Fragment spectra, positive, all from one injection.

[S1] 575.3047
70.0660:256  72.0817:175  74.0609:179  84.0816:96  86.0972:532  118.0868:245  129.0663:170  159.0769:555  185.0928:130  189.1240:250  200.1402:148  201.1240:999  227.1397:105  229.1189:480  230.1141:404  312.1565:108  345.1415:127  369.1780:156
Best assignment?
C24H43N6O10+; most likely C24H42N6O10 as [M+H]+. No structure assigned. Retention 9.2 min.
Peak assignments: 70.0660: C4H8N+ | 72.0817: C4H10N+ | 74.0609: C3H8NO+ | 84.0816: C5H10N+ | 86.0972: C5H12N+ | 118.0868: C5H12NO2+ | 129.0663: C5H9N2O2+ | 159.0769: C6H11N2O3+ | 185.0928: C8H13N2O3+ | 189.1240: C8H17N2O3+ | 200.1402: C9H18N3O2+ | 201.1240: C9H17N2O3+ | 227.1397: C11H19N2O3+ | 229.1189: C10H17N2O4+ | 230.1141: C9H16N3O4+ | 312.1565: C14H22N3O5+ | 345.1415: C13H21N4O7+

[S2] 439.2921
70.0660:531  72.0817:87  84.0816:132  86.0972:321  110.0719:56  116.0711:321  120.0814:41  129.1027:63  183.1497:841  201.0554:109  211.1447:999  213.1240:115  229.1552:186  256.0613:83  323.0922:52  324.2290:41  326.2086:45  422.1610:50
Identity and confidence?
C22H39N4O5+; most likely C22H38N4O5 as [M+H]+. No structure assigned. Retention 9.3 min.
Peak assignments: 70.0660: C4H8N+ | 72.0817: C4H10N+ | 84.0816: C5H10N+ | 86.0972: C5H12N+ | 110.0719: C5H8N3+ | 116.0711: C5H10NO2+ | 120.0814: C8H10N+ | 129.1027: C6H13N2O+ | 183.1497: C10H19N2O+ | 201.0554: C12H9O3+ | 211.1447: C11H19N2O2+ | 213.1240: C10H17N2O3+ | 229.1552: C11H21N2O3+ | 324.2290: C17H30N3O3+ | 326.2086: C16H28N3O4+
Ranked candidates for C22H38N4O5 [M+H]+: CC(C)CC(N)C(=O)N1CCCC1C(=O)NC(CC(C)C)C(=O)N1CCCC1C(=O)O (in silico) 7% | CCC(C)C(N)C(=O)N1CCCC1C(=O)NC(CC(C)C)C(=O)N1CCCC1C(=O)O (in silico) 4% | CCC(C)C(NC(=O)C1CCCN1C(=O)C(N)CC(C)C)C(=O)N1CCCC1C(=O)O (in silico) 3% | other 86%

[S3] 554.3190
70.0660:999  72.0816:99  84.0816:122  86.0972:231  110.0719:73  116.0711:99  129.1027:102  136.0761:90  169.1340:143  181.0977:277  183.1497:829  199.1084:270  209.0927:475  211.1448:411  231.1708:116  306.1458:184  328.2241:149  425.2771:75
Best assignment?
C26H44N5O8+; most likely C26H43N5O8 as [M+H]+. No structure assigned. Likely class: Polypeptides. Retention 9.2 min.
Peak assignments: 70.0660: C4H8N+ | 72.0816: C4H10N+ | 84.0816: C5H10N+ | 86.0972: C5H12N+ | 110.0719: C5H8N3+ | 116.0711: C5H10NO2+ | 129.1027: C6H13N2O+ | 136.0761: C8H10NO+ | 169.1340: C9H17N2O+ | 181.0977: C9H13N2O2+ | 183.1497: C10H19N2O+ | 199.1084: C9H15N2O3+ | 209.0927: C10H13N2O3+ | 211.1448: C11H19N2O2+ | 231.1708: C11H23N2O3+ | 306.1458: C15H20N3O4+ | 328.2241: C16H30N3O4+ | 425.2771: C21H37N4O5+

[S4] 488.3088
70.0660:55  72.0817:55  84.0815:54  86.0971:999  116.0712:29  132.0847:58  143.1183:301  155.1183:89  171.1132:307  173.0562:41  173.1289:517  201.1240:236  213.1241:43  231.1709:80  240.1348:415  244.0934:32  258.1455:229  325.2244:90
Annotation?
C22H42N5O7+; most likely C22H41N5O7 as [M+H]+. No structure assigned. Retention 9.4 min.
Peak assignments: 70.0660: C4H8N+ | 72.0817: C4H10N+ | 84.0815: C5H10N+ | 86.0971: C5H12N+ | 143.1183: C7H15N2O+ | 155.1183: C8H15N2O+ | 171.1132: C8H15N2O2+ | 173.0562: C6H9N2O4+ | 173.1289: C8H17N2O2+ | 201.1240: C9H17N2O3+ | 213.1241: C10H17N2O3+ | 231.1709: C11H23N2O3+ | 240.1348: C11H18N3O3+ | 258.1455: C11H20N3O4+

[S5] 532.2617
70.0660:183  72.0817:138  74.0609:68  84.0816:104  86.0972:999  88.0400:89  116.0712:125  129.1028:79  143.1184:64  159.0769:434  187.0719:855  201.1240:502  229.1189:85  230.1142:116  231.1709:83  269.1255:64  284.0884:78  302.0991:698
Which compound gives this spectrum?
C22H38N5O10+; most likely C22H37N5O10 as [M+H]+. No structure assigned. Retention 9.1 min.
Peak assignments: 70.0660: C4H8N+ | 72.0817: C4H10N+ | 74.0609: C3H8NO+ | 84.0816: C5H10N+ | 86.0972: C5H12N+ | 88.0400: C3H6NO2+ | 116.0712: C5H10NO2+ | 129.1028: C6H13N2O+ | 143.1184: C7H15N2O+ | 159.0769: C6H11N2O3+ | 187.0719: C7H11N2O4+ | 201.1240: C9H17N2O3+ | 229.1189: C10H17N2O4+ | 230.1142: C9H16N3O4+ | 231.1709: C11H23N2O3+ | 284.0884: C11H14N3O6+ | 302.0991: C11H16N3O7+

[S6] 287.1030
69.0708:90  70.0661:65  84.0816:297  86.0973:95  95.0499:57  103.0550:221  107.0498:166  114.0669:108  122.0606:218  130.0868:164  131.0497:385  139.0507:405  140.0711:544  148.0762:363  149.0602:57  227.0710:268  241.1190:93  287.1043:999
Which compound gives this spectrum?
Best formula C15H14N2O4 as [M+H]+; not identified further. Retention 9.4 min.
Peak assignments: 69.0708: C5H9+ | 70.0661: C4H8N+ | 84.0816: C5H10N+ | 95.0499: C6H7O+ | 103.0550: C8H7+ | 107.0498: C7H7O+ | 122.0606: C7H8NO+ | 131.0497: C9H7O+ | 139.0507: C6H7N2O2+ | 140.0711: C7H10NO2+ | 148.0762: C9H10NO+ | 149.0602: C9H9O2+ | 227.0710: C14H11O3+ (CH4N2O lost) | 287.1043: C15H15N2O4+ precursor

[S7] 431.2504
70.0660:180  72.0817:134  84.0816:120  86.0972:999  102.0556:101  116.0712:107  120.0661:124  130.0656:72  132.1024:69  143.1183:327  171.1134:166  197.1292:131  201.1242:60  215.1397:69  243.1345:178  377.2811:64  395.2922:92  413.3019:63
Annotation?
C19H35N4O7+; most likely C19H34N4O7 as [M+H]+. No structure assigned. Likely class: Polypeptides. Retention 9.3 min.
Peak assignments: 70.0660: C4H8N+ | 72.0817: C4H10N+ | 84.0816: C5H10N+ | 86.0972: C5H12N+ | 102.0556: C4H8NO2+ | 116.0712: C5H10NO2+ | 120.0661: C4H10NO3+ | 130.0656: C9H8N+ | 132.1024: C6H14NO2+ | 143.1183: C7H15N2O+ | 171.1134: C8H15N2O2+ | 197.1292: C10H17N2O2+ | 201.1242: C9H17N2O3+ | 215.1397: C10H19N2O3+ | 243.1345: C11H19N2O4+

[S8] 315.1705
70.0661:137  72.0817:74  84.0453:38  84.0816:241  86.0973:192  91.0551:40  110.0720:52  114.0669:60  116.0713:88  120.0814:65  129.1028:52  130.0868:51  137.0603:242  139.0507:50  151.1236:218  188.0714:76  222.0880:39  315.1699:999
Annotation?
The ion is C18H23N2O3+. Another ion of the same compound would help confirm this. Retention 9.2 min.
Peak assignments: 70.0661: C4H8N+ | 72.0817: C4H10N+ | 84.0453: C4H6NO+ | 84.0816: C5H10N+ | 86.0973: C5H12N+ | 91.0551: C7H7+ | 116.0713: C5H10NO2+ | 120.0814: C8H10N+ | 129.1028: C6H13N2O+ | 130.0868: C6H12NO2+ | 137.0603: C8H9O2+ | 139.0507: C6H7N2O2+ | 151.1236: C9H15N2+ | 188.0714: C11H10NO2+ | 315.1699: C18H23N2O3+ precursor

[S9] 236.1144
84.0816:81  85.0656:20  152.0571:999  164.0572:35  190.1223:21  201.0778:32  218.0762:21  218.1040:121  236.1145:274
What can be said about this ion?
C10H14N5O2+; most likely C10H13N5O2 as [M+H]+. No structure assigned. Likely class: Imidazopyrimidines. Retention 9.2 min.
Peak assignments: 84.0816: C5H10N+ | 152.0571: C5H6N5O+ (C5H8O lost) | 218.1040: C10H12N5O+ (H2O lost) | 236.1145: C10H14N5O2+ precursor

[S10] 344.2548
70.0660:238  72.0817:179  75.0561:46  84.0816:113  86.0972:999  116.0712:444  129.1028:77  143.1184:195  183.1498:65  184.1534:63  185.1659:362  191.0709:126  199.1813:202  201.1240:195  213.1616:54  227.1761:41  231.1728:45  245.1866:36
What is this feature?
C17H34N3O4+; most likely C17H33N3O4 as [M+H]+. No structure assigned. Retention 9.2 min.
Peak assignments: 70.0660: C4H8N+ | 72.0817: C4H10N+ | 75.0561: C2H7N2O+ | 84.0816: C5H10N+ | 86.0972: C5H12N+ | 116.0712: C5H10NO2+ | 129.1028: C6H13N2O+ | 143.1184: C7H15N2O+ | 183.1498: C10H19N2O+ | 185.1659: C10H21N2O+ | 199.1813: C11H23N2O+ | 201.1240: C9H17N2O3+ | 213.1616: C11H21N2O2+ | 227.1761: C12H23N2O2+

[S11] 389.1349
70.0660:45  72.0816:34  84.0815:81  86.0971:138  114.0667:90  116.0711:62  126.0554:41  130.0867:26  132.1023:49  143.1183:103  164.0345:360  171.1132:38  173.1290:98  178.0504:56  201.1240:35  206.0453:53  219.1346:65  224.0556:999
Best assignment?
C19H21N2O7+; most likely C19H20N2O7 as [M+H]+. No structure assigned. Likely class: Carboxylic acids and derivatives. Retention 9.2 min.
Peak assignments: 70.0660: C4H8N+ | 84.0815: C5H10N+ | 86.0971: C5H12N+ | 116.0711: C5H10NO2+ | 126.0554: C6H8NO2+ | 132.1023: C6H14NO2+ | 143.1183: C7H15N2O+ | 164.0345: C8H6NO3+ | 178.0504: C9H8NO3+ | 206.0453: C10H8NO4+ | 224.0556: C10H10NO5+

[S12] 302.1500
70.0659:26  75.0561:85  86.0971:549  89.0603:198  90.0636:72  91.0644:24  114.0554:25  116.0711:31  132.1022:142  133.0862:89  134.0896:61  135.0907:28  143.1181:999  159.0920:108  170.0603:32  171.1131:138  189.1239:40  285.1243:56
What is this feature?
The ion is C16H20N3O3+. Retention 9.0 min.
Peak assignments: 75.0561: C2H7N2O+ | 86.0971: C5H12N+ | 132.1022: C6H14NO2+ | 143.1181: C7H15N2O+ | 159.0920: C10H11N2+ | 171.1131: C8H15N2O2+ | 285.1243: C16H17N2O3+ (NH3 lost)

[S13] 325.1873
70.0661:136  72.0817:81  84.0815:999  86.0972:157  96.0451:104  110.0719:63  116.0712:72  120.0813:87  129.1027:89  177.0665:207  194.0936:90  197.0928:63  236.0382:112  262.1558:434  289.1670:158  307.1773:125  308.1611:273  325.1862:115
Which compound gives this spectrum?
C15H25N4O4+; most likely C15H24N4O4 as [M+H]+. No structure assigned. Likely class: Carboxylic acids and derivatives. Retention 9.1 min.
Peak assignments: 70.0661: C4H8N+ | 72.0817: C4H10N+ | 84.0815: C5H10N+ | 86.0972: C5H12N+ | 96.0451: C5H6NO+ | 110.0719: C5H8N3+ | 116.0712: C5H10NO2+ | 120.0813: C8H10N+ | 129.1027: C6H13N2O+ | 177.0665: C9H9N2O2+ | 194.0936: C9H12N3O2+ | 197.0928: C9H13N2O3+ | 262.1558: C14H20N3O2+ (CH5NO2 lost) | 289.1670: C15H21N4O2+ (2 H2O lost) | 307.1773: C15H23N4O3+ (H2O lost) | 308.1611: C15H22N3O4+ (NH3 lost) | 325.1862: C15H25N4O4+ precursor
Ranked candidates for C15H24N4O4 [M+H]+: CC(C)Cc1cc(C(=O)NC(CCCCN)C(=O)O)nc(=O)[nH]1 (in silico) 11% | other 89%

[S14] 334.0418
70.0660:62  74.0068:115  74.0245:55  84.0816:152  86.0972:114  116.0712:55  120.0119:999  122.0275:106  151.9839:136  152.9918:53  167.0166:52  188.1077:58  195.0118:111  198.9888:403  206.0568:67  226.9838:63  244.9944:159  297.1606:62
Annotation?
C12H16NO6S2+; most likely C12H15NO6S2 as [M+H]+. No structure assigned. Likely class: Carboxylic acids and derivatives. Retention 9.1 min.
Peak assignments: 70.0660: C4H8N+ | 74.0068: C2H4NS+ | 74.0245: C2H4NO2+ | 84.0816: C5H10N+ | 86.0972: C5H12N+ | 116.0712: C5H10NO2+ | 120.0119: C3H6NO2S+ | 122.0275: C3H8NO2S+ | 151.9839: C3H6NO2S2+ | 167.0166: C8H7O2S+ | 195.0118: C9H7O3S+ | 198.9888: C8H7O2S2+ | 226.9838: C9H7O3S2+ | 244.9944: C9H9O4S2+ (C3H7NO2 lost)
Ranked candidates for C12H15NO6S2 [M+H]+: NC(CSSC(Cc1ccc(O)c(O)c1)C(=O)O)C(=O)O (in silico) 19% | other 81%

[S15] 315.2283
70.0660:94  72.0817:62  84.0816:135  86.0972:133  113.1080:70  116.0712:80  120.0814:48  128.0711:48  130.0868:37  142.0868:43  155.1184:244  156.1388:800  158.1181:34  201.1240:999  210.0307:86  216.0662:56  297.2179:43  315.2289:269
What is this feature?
Ion formula probably C16H31N2O4+. Retention 9.4 min.
Peak assignments: 70.0660: C4H8N+ | 72.0817: C4H10N+ | 84.0816: C5H10N+ | 86.0972: C5H12N+ | 113.1080: C6H13N2+ | 116.0712: C5H10NO2+ | 120.0814: C8H10N+ | 128.0711: C6H10NO2+ | 142.0868: C7H12NO2+ | 155.1184: C8H15N2O+ | 156.1388: C9H18NO+ | 201.1240: C9H17N2O3+ | 297.2179: C16H29N2O3+ (H2O lost) | 315.2289: C16H31N2O4+ precursor

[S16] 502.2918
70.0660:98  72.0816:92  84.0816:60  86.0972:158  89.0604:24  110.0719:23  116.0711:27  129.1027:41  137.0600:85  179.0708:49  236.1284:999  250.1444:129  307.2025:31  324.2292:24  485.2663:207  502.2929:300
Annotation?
C27H40N3O6+; most likely C27H39N3O6 as [M+H]+. No structure assigned. Likely class: Phenols. Retention 9.3 min.
Peak assignments: 70.0660: C4H8N+ | 72.0816: C4H10N+ | 84.0816: C5H10N+ | 86.0972: C5H12N+ | 129.1027: C6H13N2O+ | 137.0600: C8H9O2+ | 179.0708: C10H11O3+ | 236.1284: C13H18NO3+ | 250.1444: C14H20NO3+ | 485.2663: C27H37N2O6+ (NH3 lost) | 502.2929: C27H40N3O6+ precursor
Ranked candidates for C27H39N3O6 [M+H]+: COc1cc(CCC(=O)NCCCCNCCCNC(=O)CCc2ccc(O)c(OC)c2)ccc1O (in silico) 16% | COc1ccc(CCC(=O)NCCCCNCCCNC(=O)CCc2ccc(OC)c(O)c2)cc1O (in silico) 3% | other 81%

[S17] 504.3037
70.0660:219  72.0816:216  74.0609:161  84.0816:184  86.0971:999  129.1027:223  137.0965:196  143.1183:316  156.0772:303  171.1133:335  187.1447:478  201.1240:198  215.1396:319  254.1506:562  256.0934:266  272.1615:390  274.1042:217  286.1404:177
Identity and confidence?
C22H42N5O8+; most likely C22H41N5O8 as [M+H]+. No structure assigned. Retention 9.0 min.
Peak assignments: 70.0660: C4H8N+ | 72.0816: C4H10N+ | 74.0609: C3H8NO+ | 84.0816: C5H10N+ | 86.0971: C5H12N+ | 129.1027: C6H13N2O+ | 137.0965: C9H13O+ | 143.1183: C7H15N2O+ | 156.0772: C6H10N3O2+ | 171.1133: C8H15N2O2+ | 187.1447: C9H19N2O2+ | 201.1240: C9H17N2O3+ | 215.1396: C10H19N2O3+ | 254.1506: C12H20N3O3+ | 256.0934: C10H14N3O5+ | 272.1615: C12H22N3O4+ | 274.1042: C10H16N3O6+ | 286.1404: C12H20N3O5+

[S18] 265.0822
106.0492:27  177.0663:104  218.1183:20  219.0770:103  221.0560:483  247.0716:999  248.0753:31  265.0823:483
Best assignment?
C12H13N2O5+; most likely C12H12N2O5 as [M+H]+. No structure assigned. Retention 9.3 min.
Peak assignments: 177.0663: C9H9N2O2+ (C3H4O3 lost) | 219.0770: C11H11N2O3+ (CH2O2 lost) | 221.0560: C10H9N2O4+ (C2H4O lost) | 247.0716: C12H11N2O4+ (H2O lost) | 265.0823: C12H13N2O5+ precursor
Ranked candidates for C12H12N2O5 [M+H]+: temodox, Cc1c(C(=O)OCCO)[n+]([O-])c2ccccc2[n+]1[O-] 34% | other 66%

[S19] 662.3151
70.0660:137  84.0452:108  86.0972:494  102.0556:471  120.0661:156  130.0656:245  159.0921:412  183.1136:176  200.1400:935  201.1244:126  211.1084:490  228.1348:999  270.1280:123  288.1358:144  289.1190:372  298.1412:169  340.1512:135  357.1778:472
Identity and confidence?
C30H44N7O10+; most likely C30H43N7O10 as [M+H]+. No structure assigned. Likely class: Polypeptides. Retention 9.3 min.
Peak assignments: 70.0660: C4H8N+ | 84.0452: C4H6NO+ | 86.0972: C5H12N+ | 102.0556: C4H8NO2+ | 120.0661: C4H10NO3+ | 130.0656: C9H8N+ | 159.0921: C10H11N2+ | 183.1136: C9H15N2O2+ | 200.1400: C9H18N3O2+ | 201.1244: C9H17N2O3+ | 211.1084: C10H15N2O3+ | 228.1348: C10H18N3O3+ | 270.1280: C20H16N+ | 288.1358: C15H18N3O3+ | 289.1190: C15H17N2O4+ | 340.1512: C15H22N3O6+
Ranked candidates for C30H43N7O10 [M+H]+: CC(C)CC(NC(=O)C(N)CC(N)=O)C(=O)NC(CCC(=O)O)C(=O)NC(Cc1c[nH]c2ccccc12)C(=O)NC(C(=O)O)C(C)O (in silico) 15% | other 85%

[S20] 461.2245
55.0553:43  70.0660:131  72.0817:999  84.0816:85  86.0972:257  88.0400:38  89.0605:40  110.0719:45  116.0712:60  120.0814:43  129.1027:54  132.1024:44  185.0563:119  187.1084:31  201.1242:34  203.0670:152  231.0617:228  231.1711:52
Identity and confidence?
The ion is C19H33N4O9+. Likely class: Polypeptides. Retention 9.1 min.
Peak assignments: 55.0553: C4H7+ | 70.0660: C4H8N+ | 72.0817: C4H10N+ | 84.0816: C5H10N+ | 86.0972: C5H12N+ | 110.0719: C5H8N3+ | 116.0712: C5H10NO2+ | 120.0814: C8H10N+ | 129.1027: C6H13N2O+ | 132.1024: C6H14NO2+ | 185.0563: C7H9N2O4+ | 203.0670: C7H11N2O5+ | 231.0617: C8H11N2O6+ | 231.1711: C11H23N2O3+

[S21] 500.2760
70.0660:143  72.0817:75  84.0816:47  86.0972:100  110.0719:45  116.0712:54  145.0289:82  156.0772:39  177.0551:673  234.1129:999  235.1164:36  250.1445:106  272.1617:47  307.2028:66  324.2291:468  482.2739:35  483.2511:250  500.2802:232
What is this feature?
The ion is C27H38N3O6+. Retention 9.4 min.
Peak assignments: 70.0660: C4H8N+ | 72.0817: C4H10N+ | 84.0816: C5H10N+ | 86.0972: C5H12N+ | 110.0719: C5H8N3+ | 116.0712: C5H10NO2+ | 145.0289: C9H5O2+ | 177.0551: C10H9O3+ | 234.1129: C13H16NO3+ | 250.1445: C14H20NO3+ | 272.1617: C12H22N3O4+ | 307.2028: C17H27N2O3+ | 324.2291: C17H30N3O3+ | 483.2511: C27H35N2O6+ (NH3 lost) | 500.2802: C27H38N3O6+ precursor

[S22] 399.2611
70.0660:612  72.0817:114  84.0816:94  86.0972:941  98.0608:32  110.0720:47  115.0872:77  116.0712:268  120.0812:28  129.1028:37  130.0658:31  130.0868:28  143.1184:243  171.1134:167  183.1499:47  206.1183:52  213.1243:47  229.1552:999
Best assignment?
C19H35N4O5+; most likely C19H34N4O5 as [M+H]+. No structure assigned. Retention 9.4 min.
Peak assignments: 70.0660: C4H8N+ | 72.0817: C4H10N+ | 84.0816: C5H10N+ | 86.0972: C5H12N+ | 110.0720: C5H8N3+ | 115.0872: C5H11N2O+ | 116.0712: C5H10NO2+ | 143.1184: C7H15N2O+ | 171.1134: C8H15N2O2+ | 183.1499: C10H19N2O+ | 206.1183: C12H16NO2+ | 213.1243: C10H17N2O3+ | 229.1552: C11H21N2O3+
Ranked candidates for C19H34N4O5 [M+H]+: CCC(C)C(NC(=O)CN)C(=O)NC(C(=O)N1CCCC1C(=O)O)C(C)CC (in silico) 7% | CCC(C)C(NC(=O)CN)C(=O)NC(CC(C)C)C(=O)N1CCCC1C(=O)O (in silico) 6% | other 87%

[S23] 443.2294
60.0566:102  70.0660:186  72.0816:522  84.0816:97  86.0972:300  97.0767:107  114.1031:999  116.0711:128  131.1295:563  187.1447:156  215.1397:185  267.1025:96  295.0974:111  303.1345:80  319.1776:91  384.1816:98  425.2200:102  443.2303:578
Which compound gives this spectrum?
C23H31N4O5+; most likely C23H30N4O5 as [M+H]+. No structure assigned. Retention 9.4 min.
Peak assignments: 70.0660: C4H8N+ | 72.0816: C4H10N+ | 84.0816: C5H10N+ | 86.0972: C5H12N+ | 97.0767: C5H9N2+ | 114.1031: C5H12N3+ | 116.0711: C5H10NO2+ | 131.1295: C5H15N4+ | 187.1447: C9H19N2O2+ | 215.1397: C10H19N2O3+ | 267.1025: C17H15O3+ | 295.0974: C18H15O4+ | 303.1345: C16H19N2O4+ | 319.1776: C16H23N4O3+ | 384.1816: C22H26NO5+ (CH5N3 lost) | 425.2200: C23H29N4O4+ (H2O lost) | 443.2303: C23H31N4O5+ precursor

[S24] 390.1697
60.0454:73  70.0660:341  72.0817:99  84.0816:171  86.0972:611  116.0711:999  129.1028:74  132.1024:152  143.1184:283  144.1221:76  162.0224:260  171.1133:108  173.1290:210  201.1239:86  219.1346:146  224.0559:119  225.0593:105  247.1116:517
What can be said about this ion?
C16H28N3O6S+; most likely C16H27N3O6S as [M+H]+. No structure assigned. Retention 9.2 min.
Peak assignments: 60.0454: C2H6NO+ | 70.0660: C4H8N+ | 72.0817: C4H10N+ | 84.0816: C5H10N+ | 86.0972: C5H12N+ | 116.0711: C5H10NO2+ | 129.1028: C6H13N2O+ | 132.1024: C6H14NO2+ | 143.1184: C7H15N2O+ | 162.0224: C5H8NO3S+ | 171.1133: C8H15N2O2+ | 173.1290: C8H17N2O2+ | 201.1239: C9H17N2O3+ | 219.1346: C9H19N2O4+ | 224.0559: C10H10NO5+ | 225.0593: C11H13O3S+ | 247.1116: C10H19N2O3S+

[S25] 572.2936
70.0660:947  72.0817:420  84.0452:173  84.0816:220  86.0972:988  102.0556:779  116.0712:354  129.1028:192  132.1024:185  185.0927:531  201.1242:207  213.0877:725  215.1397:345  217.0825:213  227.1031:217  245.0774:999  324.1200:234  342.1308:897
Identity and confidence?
C25H42N5O10+; most likely C25H41N5O10 as [M+H]+. No structure assigned. Likely class: Polypeptides. Retention 9.3 min.
Peak assignments: 70.0660: C4H8N+ | 72.0817: C4H10N+ | 84.0452: C4H6NO+ | 84.0816: C5H10N+ | 86.0972: C5H12N+ | 102.0556: C4H8NO2+ | 116.0712: C5H10NO2+ | 129.1028: C6H13N2O+ | 132.1024: C6H14NO2+ | 185.0927: C8H13N2O3+ | 201.1242: C9H17N2O3+ | 213.0877: C9H13N2O4+ | 215.1397: C10H19N2O3+ | 217.0825: C8H13N2O5+ | 227.1031: C10H15N2O4+ | 245.0774: C9H13N2O6+ | 324.1200: C14H18N3O6+ | 342.1308: C14H20N3O7+

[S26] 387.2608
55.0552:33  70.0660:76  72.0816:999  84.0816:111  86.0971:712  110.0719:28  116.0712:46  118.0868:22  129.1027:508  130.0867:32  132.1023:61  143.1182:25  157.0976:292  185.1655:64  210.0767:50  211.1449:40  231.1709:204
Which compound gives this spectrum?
C18H35N4O5+; most likely C18H34N4O5 as [M+H]+. No structure assigned. Retention 9.2 min.
Peak assignments: 70.0660: C4H8N+ | 72.0816: C4H10N+ | 84.0816: C5H10N+ | 86.0971: C5H12N+ | 116.0712: C5H10NO2+ | 129.1027: C6H13N2O+ | 132.1023: C6H14NO2+ | 157.0976: C7H13N2O2+ | 185.1655: C10H21N2O+ | 210.0767: C10H12NO4+ | 231.1709: C11H23N2O3+
Ranked candidates for C18H34N4O5 [M+H]+: CCC(C)C(NC(=O)C(NC(=O)C(NC(=O)CN)C(C)C)C(C)C)C(=O)O (in silico) 8% | CC(C)CC(NC(=O)C(NC(=O)C(NC(=O)CN)C(C)C)C(C)C)C(=O)O (in silico) 3% | other 89%

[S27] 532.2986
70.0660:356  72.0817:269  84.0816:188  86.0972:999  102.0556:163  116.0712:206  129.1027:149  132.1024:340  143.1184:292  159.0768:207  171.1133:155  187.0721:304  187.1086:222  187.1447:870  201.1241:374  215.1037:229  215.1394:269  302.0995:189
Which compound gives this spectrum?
C23H42N5O9+; most likely C23H41N5O9 as [M+H]+. No structure assigned. Retention 9.2 min.
Peak assignments: 70.0660: C4H8N+ | 72.0817: C4H10N+ | 84.0816: C5H10N+ | 86.0972: C5H12N+ | 102.0556: C4H8NO2+ | 116.0712: C5H10NO2+ | 129.1027: C6H13N2O+ | 132.1024: C6H14NO2+ | 143.1184: C7H15N2O+ | 159.0768: C6H11N2O3+ | 171.1133: C8H15N2O2+ | 187.0721: C7H11N2O4+ | 187.1086: C8H15N2O3+ | 187.1447: C9H19N2O2+ | 201.1241: C9H17N2O3+ | 215.1037: C9H15N2O4+ | 215.1394: C10H19N2O3+ | 302.0995: C11H16N3O7+

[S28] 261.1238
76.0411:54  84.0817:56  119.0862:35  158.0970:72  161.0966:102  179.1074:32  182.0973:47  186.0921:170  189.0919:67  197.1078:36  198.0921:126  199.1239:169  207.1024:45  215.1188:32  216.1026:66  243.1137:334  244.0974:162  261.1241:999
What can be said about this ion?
C14H17N2O3+; most likely C14H16N2O3 as [M+H]+. No structure assigned. Retention 9.4 min.
Peak assignments: 84.0817: C5H10N+ | 119.0862: C9H11+ | 158.0970: C11H12N+ | 161.0966: C11H13O+ | 179.1074: C11H15O2+ (C3H2N2O lost) | 182.0973: C13H12N+ (CH5NO3 lost) | 186.0921: C12H12NO+ (C2H5NO2 lost) | 189.0919: C12H13O2+ (C2H4N2O lost) | 197.1078: C13H13N2+ (CH2O2 + H2O lost) | 198.0921: C13H12NO+ (CH5NO2 lost) | 199.1239: C13H15N2+ (CH2O3 lost) | 207.1024: C12H15O3+ (C2H2N2 lost) | 215.1188: C13H15N2O+ (CH2O2 lost) | 216.1026: C13H14NO2+ (CH3NO lost) | 243.1137: C14H15N2O2+ (H2O lost) | 244.0974: C14H14NO3+ (NH3 lost) | 261.1241: C14H17N2O3+ precursor

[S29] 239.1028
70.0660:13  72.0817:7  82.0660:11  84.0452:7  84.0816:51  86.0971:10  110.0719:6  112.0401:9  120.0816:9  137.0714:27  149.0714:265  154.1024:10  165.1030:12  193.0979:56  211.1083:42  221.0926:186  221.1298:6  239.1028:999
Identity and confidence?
The ion is C11H15N2O4+. Retention 9.0 min.
Peak assignments: 70.0660: C4H8N+ | 82.0660: C5H8N+ | 84.0816: C5H10N+ | 137.0714: C7H9N2O+ | 149.0714: C8H9N2O+ (C3H6O3 lost) | 165.1030: C9H13N2O+ (C2H2O3 lost) | 193.0979: C10H13N2O2+ (CH2O2 lost) | 211.1083: C10H15N2O3+ (CO lost) | 221.0926: C11H13N2O3+ (H2O lost) | 239.1028: C11H15N2O4+ precursor

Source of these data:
Sample origin: Mus musculus
Instrument: Q-Exactive
Study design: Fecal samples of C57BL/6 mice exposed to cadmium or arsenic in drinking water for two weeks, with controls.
Material: feces
Medium: drinking water
Method: nanoLC Q-Exactive positive DDA
Time: 2 weeks exposure
Strain: C57BL/6
Project: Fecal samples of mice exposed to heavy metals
